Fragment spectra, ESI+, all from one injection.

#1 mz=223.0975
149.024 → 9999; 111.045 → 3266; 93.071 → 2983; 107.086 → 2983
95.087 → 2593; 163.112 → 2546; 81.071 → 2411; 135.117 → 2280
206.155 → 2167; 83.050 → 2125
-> C12H15O4+; most likely C12H14O4 as [M+H]+. No structure assigned. Retention time: 8.9 min.
Candidates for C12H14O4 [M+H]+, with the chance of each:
Monobutyl phthalate, CCCCOC(=O)c1ccccc1C(=O)O 0.16
Diethyl phthalate, CCOC(=O)c1ccccc1C(=O)OCC 0.04
tert-butyl 1,3-benzodioxole-5-carboxylate, CC(C)(C)OC(=O)c1ccc2c(c1)OCO2 0.03
not listed 0.77

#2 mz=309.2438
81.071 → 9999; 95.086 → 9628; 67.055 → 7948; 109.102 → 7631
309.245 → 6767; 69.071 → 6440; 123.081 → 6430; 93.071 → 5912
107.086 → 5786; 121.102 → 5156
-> C19H33O3+; most likely C19H32O3 as [M+H]+. No structure assigned. Retention time: 8.9 min.
Candidates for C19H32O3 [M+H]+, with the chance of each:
9-methoxyoctadeca-10,12,15-trienoic acid, CCC=CCC=CC=CC(CCCCCCCC(=O)O)OC 0.06
methyl 9-methoxyheptadeca-10,12,15-trienoate, CC=CCC=CC=CC(CCCCCCCC(=O)OC)OC 0.04
not listed 0.90

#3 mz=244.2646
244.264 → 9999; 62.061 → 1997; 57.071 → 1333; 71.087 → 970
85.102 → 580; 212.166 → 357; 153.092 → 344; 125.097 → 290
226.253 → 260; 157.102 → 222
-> C15H34NO+; most likely C15H33NO as [M+H]+. No structure assigned. Retention time: 9.0 min.

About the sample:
Source given for the study: environmental samples
Sample metadata: material: algae extract 45% in marine DOM; method: laboratory 12; extract: PPL solid-phase extraction
Title: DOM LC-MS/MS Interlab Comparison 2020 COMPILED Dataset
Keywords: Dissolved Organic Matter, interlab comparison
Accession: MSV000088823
